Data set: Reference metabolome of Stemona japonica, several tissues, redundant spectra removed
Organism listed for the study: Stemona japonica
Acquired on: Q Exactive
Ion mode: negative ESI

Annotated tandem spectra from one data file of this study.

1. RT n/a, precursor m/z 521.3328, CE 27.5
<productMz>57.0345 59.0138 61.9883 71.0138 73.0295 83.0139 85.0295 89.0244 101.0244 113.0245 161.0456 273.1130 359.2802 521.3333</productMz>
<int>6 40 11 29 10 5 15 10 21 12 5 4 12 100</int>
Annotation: The ion is C26H49O10-. Estimated probability 0.98.
Annotated peaks: 57.0345: C3H5O-; 59.0138: C2H3O2-; 71.0138: C3H3O2-; 73.0295: C3H5O2-; 83.0139: C4H3O2-; 85.0295: C4H5O2-; 89.0244: C3H5O3-; 101.0244: C4H5O3-; 113.0245: C5H5O3-; 161.0456: C6H9O5-; 273.1130: C16H17O4-; 359.2802: C20H39O5- (C6H10O5 lost); 521.3333: C26H49O10- precursor

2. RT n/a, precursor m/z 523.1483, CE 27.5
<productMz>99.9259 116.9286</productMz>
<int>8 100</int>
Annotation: No annotation.

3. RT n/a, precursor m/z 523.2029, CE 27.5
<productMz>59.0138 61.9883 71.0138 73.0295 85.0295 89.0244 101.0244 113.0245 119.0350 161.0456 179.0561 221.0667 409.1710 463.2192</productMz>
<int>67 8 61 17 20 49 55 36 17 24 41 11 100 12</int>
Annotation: The ion is C22H35O14-. Estimated probability 1.00.
Annotated peaks: 59.0138: C2H3O2-; 71.0138: C3H3O2-; 73.0295: C3H5O2-; 85.0295: C4H5O2-; 89.0244: C3H5O3-; 101.0244: C4H5O3-; 113.0245: C5H5O3-; 119.0350: C4H7O4-; 161.0456: C6H9O5-; 179.0561: C6H11O6-; 221.0667: C8H13O7-; 409.1710: C17H29O11- (C5H6O3 lost)

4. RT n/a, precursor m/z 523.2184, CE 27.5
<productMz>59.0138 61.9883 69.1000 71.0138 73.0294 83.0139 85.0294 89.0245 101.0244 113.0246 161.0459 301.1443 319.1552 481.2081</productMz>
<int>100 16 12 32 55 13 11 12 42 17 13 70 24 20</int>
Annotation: The ion is C26H35O11-. Estimated probability 0.97.
Annotated peaks: 59.0138: C2H3O2-; 71.0138: C3H3O2-; 73.0294: C3H5O2-; 83.0139: C4H3O2-; 85.0294: C4H5O2-; 89.0245: C3H5O3-; 101.0244: C4H5O3-; 113.0246: C5H5O3-; 161.0459: C6H9O5-; 301.1443: C18H21O4-; 319.1552: C18H23O5-; 481.2081: C24H33O10- (C2H2O lost)

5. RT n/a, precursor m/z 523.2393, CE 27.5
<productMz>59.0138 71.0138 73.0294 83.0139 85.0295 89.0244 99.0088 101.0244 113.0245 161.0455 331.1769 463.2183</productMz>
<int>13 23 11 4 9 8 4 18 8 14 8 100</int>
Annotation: Ion C23H39O13-, likely [M+CH3COO]- of C21H36O11; structure open. Estimated probability 0.95.
Annotated peaks: 59.0138: C2H3O2-; 71.0138: C3H3O2-; 73.0294: C3H5O2-; 85.0295: C4H5O2-; 89.0244: C3H5O3-; 101.0244: C4H5O3-; 113.0245: C5H5O3-; 161.0455: C6H9O5-; 331.1769: C16H27O7- (C7H12O6 lost); 463.2183: C21H35O11- (C2H4O2 lost)

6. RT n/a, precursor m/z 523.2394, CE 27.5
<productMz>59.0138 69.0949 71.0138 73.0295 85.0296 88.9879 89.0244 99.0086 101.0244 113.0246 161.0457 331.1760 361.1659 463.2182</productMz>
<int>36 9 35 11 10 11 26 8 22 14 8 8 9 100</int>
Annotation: The ion is C23H39O13-. Estimated probability 1.00.
Annotated peaks: 59.0138: C2H3O2-; 71.0138: C3H3O2-; 73.0295: C3H5O2-; 85.0296: C4H5O2-; 88.9879: C2HO4-; 89.0244: C3H5O3-; 99.0086: C4H3O3-; 101.0244: C4H5O3-; 113.0246: C5H5O3-; 161.0457: C6H9O5-; 331.1760: C16H27O7- (C7H12O6 lost); 361.1659: C20H25O6- (C3H14O7 lost); 463.2182: C21H35O11- (C2H4O2 lost)

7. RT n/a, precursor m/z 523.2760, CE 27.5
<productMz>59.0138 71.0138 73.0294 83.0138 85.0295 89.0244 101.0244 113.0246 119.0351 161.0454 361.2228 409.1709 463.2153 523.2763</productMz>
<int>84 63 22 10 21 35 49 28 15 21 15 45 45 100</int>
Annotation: The ion is C24H43O12-. Estimated probability 1.00.
Annotated peaks: 59.0138: C2H3O2-; 71.0138: C3H3O2-; 73.0294: C3H5O2-; 83.0138: C4H3O2-; 85.0295: C4H5O2-; 89.0244: C3H5O3-; 101.0244: C4H5O3-; 113.0246: C5H5O3-; 119.0351: C4H7O4-; 161.0454: C6H9O5-; 361.2228: C18H33O7- (C6H10O5 lost); 409.1709: C17H29O11- (C7H14O lost); 523.2763: C24H43O12- precursor

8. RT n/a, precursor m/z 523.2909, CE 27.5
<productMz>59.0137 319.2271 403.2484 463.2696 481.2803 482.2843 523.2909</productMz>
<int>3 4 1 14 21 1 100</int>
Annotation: The ion is C28H43O9-. Estimated probability 1.00.
Annotated peaks: 59.0137: C2H3O2-; 319.2271: C20H31O3-; 463.2696: C26H39O7- (C2H4O2 lost); 481.2803: C26H41O8- (C2H2O lost); 523.2909: C28H43O9- precursor

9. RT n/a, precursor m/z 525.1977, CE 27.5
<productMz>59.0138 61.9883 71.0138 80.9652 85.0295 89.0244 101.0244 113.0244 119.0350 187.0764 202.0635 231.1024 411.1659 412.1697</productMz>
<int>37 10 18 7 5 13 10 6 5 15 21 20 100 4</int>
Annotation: The ion is C25H33O12-. Estimated probability 0.98.
Annotated peaks: 59.0138: C2H3O2-; 71.0138: C3H3O2-; 85.0295: C4H5O2-; 89.0244: C3H5O3-; 101.0244: C4H5O3-; 113.0244: C5H5O3-; 119.0350: C4H7O4-; 187.0764: C12H11O2-; 202.0635: C12H10O3-•; 231.1024: C14H15O3-; 411.1659: C20H27O9- (C5H6O3 lost)

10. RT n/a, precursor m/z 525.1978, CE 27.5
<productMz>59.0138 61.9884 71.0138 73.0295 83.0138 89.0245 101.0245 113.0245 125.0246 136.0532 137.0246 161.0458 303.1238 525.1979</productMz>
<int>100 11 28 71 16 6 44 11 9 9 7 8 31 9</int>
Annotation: The ion is C25H33O12-. Estimated probability 0.95.
Annotated peaks: 59.0138: C2H3O2-; 71.0138: C3H3O2-; 73.0295: C3H5O2-; 83.0138: C4H3O2-; 89.0245: C3H5O3-; 101.0245: C4H5O3-; 113.0245: C5H5O3-; 125.0246: C6H5O3-; 137.0246: C7H5O3-; 161.0458: C6H9O5-; 303.1238: C17H19O5-; 525.1979: C25H33O12- precursor

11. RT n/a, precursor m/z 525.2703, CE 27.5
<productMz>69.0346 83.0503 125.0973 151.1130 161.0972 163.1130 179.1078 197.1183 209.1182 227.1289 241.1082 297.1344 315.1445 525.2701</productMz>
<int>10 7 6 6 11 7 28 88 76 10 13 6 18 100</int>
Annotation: The ion is C27H41O10-. Estimated probability 1.00.
Annotated peaks: 69.0346: C4H5O-; 83.0503: C5H7O-; 125.0973: C8H13O-; 151.1130: C10H15O-; 161.0972: C11H13O-; 163.1130: C11H15O-; 179.1078: C11H15O2-; 197.1183: C11H17O3-; 209.1182: C12H17O3-; 227.1289: C12H19O4-; 241.1082: C12H17O5-; 297.1344: C15H21O6-; 315.1445: C15H23O7-; 525.2701: C27H41O10- precursor

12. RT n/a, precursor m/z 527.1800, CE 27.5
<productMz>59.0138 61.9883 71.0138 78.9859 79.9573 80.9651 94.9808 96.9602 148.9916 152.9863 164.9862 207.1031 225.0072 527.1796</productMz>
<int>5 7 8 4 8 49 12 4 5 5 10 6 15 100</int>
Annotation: The ion is C21H35O13S-. Estimated probability 0.98.
Annotated peaks: 59.0138: C2H3O2-; 71.0138: C3H3O2-; 78.9859: CH3O2S-; 80.9651: HO3S-; 94.9808: CH3O3S-; 96.9602: HO4S-; 148.9916: C4H5O4S-; 152.9863: C3H5O5S-; 164.9862: C4H5O5S-; 207.1031: C12H15O3-; 225.0072: C6H9O7S-; 527.1796: C21H35O13S- precursor

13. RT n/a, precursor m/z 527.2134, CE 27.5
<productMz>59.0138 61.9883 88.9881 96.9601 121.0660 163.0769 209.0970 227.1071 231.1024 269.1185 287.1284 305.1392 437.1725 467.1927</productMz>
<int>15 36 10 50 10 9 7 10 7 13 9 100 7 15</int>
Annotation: The ion is C25H35O12-. Estimated probability 0.97.
Annotated peaks: 59.0138: C2H3O2-; 88.9881: C2HO4-; 121.0660: C8H9O-; 163.0769: C10H11O2-; 209.0970: C15H13O-; 227.1071: C15H15O2-; 231.1024: C14H15O3-; 269.1185: C17H17O3-; 287.1284: C17H19O4-; 305.1392: C17H21O5-; 467.1927: C23H31O10- (C2H4O2 lost)

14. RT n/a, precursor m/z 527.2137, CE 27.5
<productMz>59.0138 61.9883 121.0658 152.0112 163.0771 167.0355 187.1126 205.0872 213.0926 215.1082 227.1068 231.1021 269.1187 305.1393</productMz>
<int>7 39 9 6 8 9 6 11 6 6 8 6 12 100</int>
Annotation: The ion is C25H35O12-. Estimated probability 0.97.
Annotated peaks: 59.0138: C2H3O2-; 121.0658: C8H9O-; 163.0771: C10H11O2-; 167.0355: C8H7O4-; 187.1126: C13H15O-; 205.0872: C12H13O3-; 213.0926: C14H13O2-; 215.1082: C14H15O2-; 231.1021: C14H15O3-; 269.1187: C17H17O3-; 305.1393: C17H21O5-

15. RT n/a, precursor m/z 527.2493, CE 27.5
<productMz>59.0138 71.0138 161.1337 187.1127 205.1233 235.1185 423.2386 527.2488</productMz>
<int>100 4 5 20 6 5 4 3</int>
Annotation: Ion C26H39O11-, likely [M-H]- of C26H40O11; structure open. Estimated probability 0.80.
Annotated peaks: 59.0138: C2H3O2-; 161.1337: C12H17-; 187.1127: C13H15O-; 205.1233: C13H17O2-; 235.1185: C10H19O6-; 423.2386: C23H35O7- (C3H4O4 lost); 527.2488: C26H39O11- precursor

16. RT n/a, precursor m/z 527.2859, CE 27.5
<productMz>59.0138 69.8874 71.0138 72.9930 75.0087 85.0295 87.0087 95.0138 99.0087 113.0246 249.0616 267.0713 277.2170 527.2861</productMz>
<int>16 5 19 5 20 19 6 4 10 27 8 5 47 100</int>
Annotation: Ion C27H43O10-, likely [M-H]- of C27H44O10; structure open. Estimated probability 0.99.
Structure candidates for C27H44O10 [M-H]-, most likely first: CCC=CCC=CCC=CCCCCCCCC(=O)OCC(O)COC1OC(C(=O)O)C(O)C(O)C1O (in silico) (0.15); CCC=CCC=CCC=CCCCCCCCC(=O)OCC(CO)OC1OC(C(=O)O)C(O)C(O)C1O (in silico) (0.03); other (0.82)
Annotated peaks: 59.0138: C2H3O2-; 71.0138: C3H3O2-; 72.9930: C2HO3-; 75.0087: C2H3O3-; 85.0295: C4H5O2-; 87.0087: C3H3O3-; 95.0138: C5H3O2-; 99.0087: C4H3O3-; 113.0246: C5H5O3-; 249.0616: C9H13O8-; 267.0713: C9H15O9-; 277.2170: C18H29O2-; 527.2861: C27H43O10- precursor

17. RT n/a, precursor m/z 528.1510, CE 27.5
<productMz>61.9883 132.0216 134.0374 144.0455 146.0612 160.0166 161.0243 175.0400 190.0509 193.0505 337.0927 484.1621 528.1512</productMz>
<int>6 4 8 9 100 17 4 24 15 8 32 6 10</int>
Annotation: Best ion formula, uncertain: C26H26NO11-. Estimated probability 0.81.
Annotated peaks: 144.0455: C9H6NO-; 146.0612: C9H8NO-; 161.0243: C9H5O3-; 175.0400: C10H7O3-; 190.0509: C10H8NO3-; 193.0505: C10H9O4-; 337.0927: C16H17O8- (C10H9NO3 lost); 484.1621: C25H26NO9- (CO2 lost); 528.1512: C26H26NO11- precursor

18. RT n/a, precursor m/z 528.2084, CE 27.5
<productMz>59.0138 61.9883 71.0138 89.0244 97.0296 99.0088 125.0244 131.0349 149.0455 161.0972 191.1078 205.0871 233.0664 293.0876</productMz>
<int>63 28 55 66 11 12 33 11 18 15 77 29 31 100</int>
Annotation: Best ion formula, uncertain: C24H34NO12-. Estimated probability 0.64.
Annotated peaks: 59.0138: C2H3O2-; 71.0138: C3H3O2-; 89.0244: C3H5O3-; 97.0296: C5H5O2-; 99.0088: C4H3O3-; 125.0244: C6H5O3-; 131.0349: C5H7O4-; 149.0455: C5H9O5-; 161.0972: C11H13O-; 191.1078: C12H15O2-; 205.0871: C12H13O3-; 233.0664: C9H13O7-; 293.0876: C11H17O9-

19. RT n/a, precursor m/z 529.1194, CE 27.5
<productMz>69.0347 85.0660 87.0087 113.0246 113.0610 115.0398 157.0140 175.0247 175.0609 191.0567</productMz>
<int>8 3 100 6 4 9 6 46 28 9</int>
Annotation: Best ion formula, uncertain: C22H25O15-. Estimated probability 0.76.
Annotated peaks: 69.0347: C4H5O-; 87.0087: C3H3O3-; 113.0246: C5H5O3-; 113.0610: C6H9O2-; 115.0398: C5H7O3-; 157.0140: C6H5O5-; 175.0247: C6H7O6-; 175.0609: C7H11O5-; 191.0567: C7H11O6-

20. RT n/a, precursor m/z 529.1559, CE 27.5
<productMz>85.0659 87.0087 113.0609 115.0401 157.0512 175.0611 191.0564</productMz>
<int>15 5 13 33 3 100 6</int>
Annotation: Ion C23H29O14-, likely [M-H]- of C23H30O14; structure open. Estimated probability 0.74.
Annotated peaks: 85.0659: C5H9O-; 87.0087: C3H3O3-; 113.0609: C6H9O2-; 115.0401: C5H7O3-; 175.0611: C7H11O5-; 191.0564: C7H11O6-

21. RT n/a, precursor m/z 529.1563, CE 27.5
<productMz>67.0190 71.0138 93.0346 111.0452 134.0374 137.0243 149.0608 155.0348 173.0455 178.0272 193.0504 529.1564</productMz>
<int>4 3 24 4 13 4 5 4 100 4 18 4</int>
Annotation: Ion C23H29O14-, likely [M-H]- of C23H30O14; structure open. Estimated probability 1.00.
Structure candidates for C23H30O14 [M-H]-, most likely first: COc1cc(C=CC(=O)OC2C(O)CC(O)(C(=O)O)CC2O)ccc1OC1OC(CO)C(O)C(O)C1O (in silico) (0.13); COc1cc(C=CC(=O)OC2CC(O)(C(=O)O)CC(O)C2O)ccc1OC1OC(CO)C(O)C(O)C1O (0.07); other (0.80)
Annotated peaks: 93.0346: C6H5O-; 111.0452: C6H7O2-; 134.0374: C8H6O2-•; 137.0243: C7H5O3-; 149.0608: C9H9O2-; 173.0455: C7H9O5-; 193.0504: C10H9O4-; 529.1564: C23H29O14- precursor

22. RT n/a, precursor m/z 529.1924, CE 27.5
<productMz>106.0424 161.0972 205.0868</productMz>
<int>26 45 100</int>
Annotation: Ion C24H33O13-, likely [M-H]- of C24H34O13; structure open. Estimated probability 0.98.
Annotated peaks: 106.0424: C7H6O-•; 161.0972: C11H13O-; 205.0868: C12H13O3-

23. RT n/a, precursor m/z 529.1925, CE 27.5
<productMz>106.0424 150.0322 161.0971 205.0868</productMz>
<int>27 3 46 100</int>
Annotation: Ion C24H33O13-, likely [M-H]- of C24H34O13; structure open. Estimated probability 0.98.
Annotated peaks: 106.0424: C7H6O-•; 161.0971: C11H13O-; 205.0868: C12H13O3-

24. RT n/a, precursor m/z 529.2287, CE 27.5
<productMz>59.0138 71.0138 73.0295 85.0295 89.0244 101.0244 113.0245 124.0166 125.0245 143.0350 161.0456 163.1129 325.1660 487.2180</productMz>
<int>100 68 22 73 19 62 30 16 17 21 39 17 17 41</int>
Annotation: Best ion formula, uncertain: C25H37O12-. Estimated probability 0.63.
Annotated peaks: 59.0138: C2H3O2-; 71.0138: C3H3O2-; 73.0295: C3H5O2-; 85.0295: C4H5O2-; 89.0244: C3H5O3-; 101.0244: C4H5O3-; 113.0245: C5H5O3-; 124.0166: C6H4O3-•; 125.0245: C6H5O3-; 143.0350: C6H7O4-; 161.0456: C6H9O5-; 163.1129: C11H15O-; 325.1660: C17H25O6-; 487.2180: C23H35O11- (C2H2O lost)

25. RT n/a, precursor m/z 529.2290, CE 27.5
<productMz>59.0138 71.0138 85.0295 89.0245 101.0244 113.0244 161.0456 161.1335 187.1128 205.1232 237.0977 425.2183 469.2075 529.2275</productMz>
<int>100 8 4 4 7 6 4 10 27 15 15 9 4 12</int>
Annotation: Best ion formula, uncertain: C25H37O12-. Estimated probability 0.77.
Annotated peaks: 59.0138: C2H3O2-; 71.0138: C3H3O2-; 101.0244: C4H5O3-; 113.0244: C5H5O3-; 161.0456: C6H9O5-; 161.1335: C12H17-; 187.1128: C13H15O-; 205.1232: C13H17O2-; 237.0977: C9H17O7-; 425.2183: C22H33O8- (C3H4O4 lost); 529.2275: C25H37O12- precursor

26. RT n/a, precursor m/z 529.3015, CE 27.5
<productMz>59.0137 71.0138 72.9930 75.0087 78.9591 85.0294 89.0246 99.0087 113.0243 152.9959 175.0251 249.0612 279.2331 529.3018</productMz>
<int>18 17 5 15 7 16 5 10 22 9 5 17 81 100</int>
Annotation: The ion is C27H45O10-. Estimated probability 1.00.
Annotated peaks: 59.0137: C2H3O2-; 71.0138: C3H3O2-; 72.9930: C2HO3-; 75.0087: C2H3O3-; 85.0294: C4H5O2-; 89.0246: C3H5O3-; 99.0087: C4H3O3-; 113.0243: C5H5O3-; 175.0251: C6H7O6-; 249.0612: C9H13O8-; 279.2331: C18H31O2-; 529.3018: C27H45O10- precursor

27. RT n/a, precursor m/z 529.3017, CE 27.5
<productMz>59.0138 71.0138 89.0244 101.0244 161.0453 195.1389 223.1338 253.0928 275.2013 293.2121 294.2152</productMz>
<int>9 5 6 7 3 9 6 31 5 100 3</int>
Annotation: The ion is C27H45O10-. Likely class: Fatty Acyls. Estimated probability 1.00.
Annotated peaks: 59.0138: C2H3O2-; 71.0138: C3H3O2-; 89.0244: C3H5O3-; 101.0244: C4H5O3-; 195.1389: C12H19O2-; 223.1338: C13H19O3-; 253.0928: C9H17O8-; 275.2013: C18H27O2-; 293.2121: C18H29O3-

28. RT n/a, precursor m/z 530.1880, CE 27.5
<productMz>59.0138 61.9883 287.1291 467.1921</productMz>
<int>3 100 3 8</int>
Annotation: Level 4: C23H32NO13-.

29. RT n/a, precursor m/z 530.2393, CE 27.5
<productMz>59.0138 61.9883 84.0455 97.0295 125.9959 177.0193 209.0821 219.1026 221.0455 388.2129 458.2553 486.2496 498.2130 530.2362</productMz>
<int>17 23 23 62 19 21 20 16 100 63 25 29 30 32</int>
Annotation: Best ion formula, uncertain: C28H36NO9-. Estimated probability 0.80.
Annotated peaks: 59.0138: C2H3O2-; 84.0455: C4H6NO-; 97.0295: C5H5O2-; 177.0193: C9H5O4-; 209.0821: C11H13O4-; 219.1026: C13H15O3-; 221.0455: C11H9O5-; 388.2129: C22H30NO5- (C6H6O4 lost); 458.2553: C26H36NO6- (C2O3 lost); 486.2496: C27H36NO7- (CO2 lost); 498.2130: C27H32NO8- (CH4O lost); 530.2362: C28H36NO9- precursor

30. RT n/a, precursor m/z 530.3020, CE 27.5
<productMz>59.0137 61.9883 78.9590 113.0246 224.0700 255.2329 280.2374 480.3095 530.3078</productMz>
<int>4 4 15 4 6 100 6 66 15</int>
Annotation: The ion is C24H50ClNO7P-. Estimated probability 0.99.
Annotated peaks: 59.0137: C2H3O2-; 255.2329: C16H31O2-; 530.3078: C24H50ClNO7P- precursor

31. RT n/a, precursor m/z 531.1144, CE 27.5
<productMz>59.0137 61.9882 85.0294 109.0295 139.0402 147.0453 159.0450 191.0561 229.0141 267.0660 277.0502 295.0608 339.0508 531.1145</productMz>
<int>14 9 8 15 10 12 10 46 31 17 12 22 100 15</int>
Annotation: The ion is C25H23O13-. Estimated probability 0.99.
Annotated peaks: 59.0137: C2H3O2-; 85.0294: C4H5O2-; 109.0295: C6H5O2-; 139.0402: C7H7O3-; 147.0453: C9H7O2-; 159.0450: C10H7O2-; 191.0561: C7H11O6-; 267.0660: C16H11O4-; 277.0502: C17H9O4-; 295.0608: C17H11O5-; 339.0508: C18H11O7- (C7H12O6 lost); 531.1145: C25H23O13- precursor

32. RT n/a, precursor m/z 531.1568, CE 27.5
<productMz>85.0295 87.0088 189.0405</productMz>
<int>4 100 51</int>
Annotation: Ion C19H31O17-, likely [M-H]- of C19H32O17; structure open. Estimated probability 0.92.
Annotated peaks: 87.0088: C3H3O3-; 189.0405: C7H9O6-

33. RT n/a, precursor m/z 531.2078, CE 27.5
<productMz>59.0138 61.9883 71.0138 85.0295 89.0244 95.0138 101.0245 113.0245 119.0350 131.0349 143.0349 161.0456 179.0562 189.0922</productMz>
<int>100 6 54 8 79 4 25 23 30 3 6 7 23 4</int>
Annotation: The ion is C24H35O13-. Estimated probability 0.99.
Annotated peaks: 59.0138: C2H3O2-; 71.0138: C3H3O2-; 85.0295: C4H5O2-; 89.0244: C3H5O3-; 101.0245: C4H5O3-; 113.0245: C5H5O3-; 119.0350: C4H7O4-; 143.0349: C6H7O4-; 161.0456: C6H9O5-; 179.0562: C6H11O6-
